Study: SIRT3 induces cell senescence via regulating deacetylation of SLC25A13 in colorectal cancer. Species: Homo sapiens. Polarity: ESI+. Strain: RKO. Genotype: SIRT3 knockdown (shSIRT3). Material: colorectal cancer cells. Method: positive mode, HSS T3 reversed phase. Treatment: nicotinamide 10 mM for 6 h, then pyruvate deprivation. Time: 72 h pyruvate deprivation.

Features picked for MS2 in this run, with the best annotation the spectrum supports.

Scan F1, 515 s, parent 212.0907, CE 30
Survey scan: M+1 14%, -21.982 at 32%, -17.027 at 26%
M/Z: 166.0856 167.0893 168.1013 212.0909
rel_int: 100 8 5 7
assignment: [C9H12NO2+] - [C9H14NO2+] [precursor]
Interpretation: Ion C10H14NO4+, likely [M+H]+ of C10H13NO4; structure open. Estimated probability 0.95.

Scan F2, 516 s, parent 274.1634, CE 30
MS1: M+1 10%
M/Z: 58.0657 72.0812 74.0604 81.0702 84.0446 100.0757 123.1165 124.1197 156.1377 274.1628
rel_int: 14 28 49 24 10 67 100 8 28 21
assignment: [C3H8N+] [C4H10N+] [C3H8NO+] [C6H9+] [C4H6NO+] [C5H10NO+] [C9H15+] - [C9H18NO+] [precursor]
Interpretation: Ion C13H24NO5+, likely [M+H]+ of C13H23NO5; structure open. Estimated probability 0.96.
Candidates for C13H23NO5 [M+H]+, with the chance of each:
CC1(C)CC(OC(=O)CCC(=O)O)CC(C)(C)N1O (36%)
CC(C(=O)O)C(=O)OC1CC(C)(C)N(O)C(C)(C)C1 (5%)
CC1(C)CCC(OC(=O)CCC(=O)O)C(C)(C)N1O (3%)
CC1(C)CC(O)CC(C)(C)N1OC(=O)CCC(=O)O (3%)
something else (53%)

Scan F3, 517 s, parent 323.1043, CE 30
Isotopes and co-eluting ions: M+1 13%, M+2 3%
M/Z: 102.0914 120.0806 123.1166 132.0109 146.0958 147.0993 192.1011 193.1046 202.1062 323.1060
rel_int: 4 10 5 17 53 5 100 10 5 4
assignment: [C5H12NO+] [C8H10N+] [C9H15+] [C4H6NO2S+] [C10H12N+] - [C11H14NO2+] - [C9H16NO4+] [precursor]
Interpretation: C15H19N2O4S+ fits the precursor and fragments; [M+H]+ of C15H18N2O4S. Structure not assigned.

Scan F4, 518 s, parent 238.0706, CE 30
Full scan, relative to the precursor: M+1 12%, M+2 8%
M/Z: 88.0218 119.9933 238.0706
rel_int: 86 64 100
assignment: [C3H6NS+] [C3H6NS2+] [precursor]
Interpretation: Best ion formula, uncertain: C12H16NS2+. Estimated probability 0.66.
Candidates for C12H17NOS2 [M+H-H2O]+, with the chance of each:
CC(SC(=S)N(C)C)C(O)c1ccccc1 (in silico) (7%)
CN(C)C(=S)SCC(C)(O)c1ccccc1 (in silico) (4%)
something else (89%)

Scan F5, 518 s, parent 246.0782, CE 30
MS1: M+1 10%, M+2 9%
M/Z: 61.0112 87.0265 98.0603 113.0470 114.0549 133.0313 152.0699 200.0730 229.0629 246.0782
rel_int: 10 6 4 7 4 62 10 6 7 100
assignment: [C2H5S+] [C4H7S+] [C5H8NO+] - [C5H8NO2+] [C5H9O2S+] [C8H10NO2+] [C9H14NO2S+] - [precursor]
Interpretation: The ion is C10H16NO4S+. Class: Carboxylic acids and derivatives. Estimated probability 0.98.

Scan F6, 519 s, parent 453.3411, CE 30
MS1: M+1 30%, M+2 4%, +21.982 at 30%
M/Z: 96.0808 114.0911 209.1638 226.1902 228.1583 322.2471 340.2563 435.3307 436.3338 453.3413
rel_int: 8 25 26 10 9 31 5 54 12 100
assignment: [C6H10N+] [C6H12NO+] [C12H21N2O+] [C12H24N3O+] [C12H22NO3+] - - [C24H43N4O3+] - [precursor]
Interpretation: The ion is C24H45N4O4+. Class: Lactams. Estimated probability 0.99.

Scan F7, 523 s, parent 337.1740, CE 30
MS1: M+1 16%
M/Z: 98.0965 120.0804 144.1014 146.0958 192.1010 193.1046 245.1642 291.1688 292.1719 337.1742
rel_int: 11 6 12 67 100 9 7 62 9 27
assignment: - [C8H10N+] - [C10H12N+] [C11H14NO2+] - [C15H21N2O+] [C16H23N2O3+] - [precursor]
Interpretation: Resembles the [M+H]+ spectrum of a known compound (CC(C)C(NC(=O)CNC(Cc1ccccc1)C(=O)O)C(=O)O, m/z 323.1601); the precursor differs by +CH2. Ion C17H25N2O5+, neutral C17H24N2O5. The link is tentative.

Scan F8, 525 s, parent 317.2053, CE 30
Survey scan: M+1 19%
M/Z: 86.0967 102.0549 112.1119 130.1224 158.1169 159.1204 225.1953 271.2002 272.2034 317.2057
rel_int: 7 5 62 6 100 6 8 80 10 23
assignment: [C5H12N+] [C4H8NO2+] [C7H14N+] [C7H16NO+] [C8H16NO2+] - [C13H25N2O+] - - [precursor]
Interpretation: Ion C15H29N2O5+, likely [M+H]+ of C15H28N2O5; structure open. Class: Carboxylic acids and derivatives. Estimated probability 0.96.
Candidates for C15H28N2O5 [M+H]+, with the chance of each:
CC(C)CC(NC(=O)C(C)NC(CC(C)C)C(=O)O)C(=O)O (in silico) (9%)
CCC(C)C(NC(=O)C(C)NC(CC(C)C)C(=O)O)C(=O)O (in silico) (4%)
something else (87%)
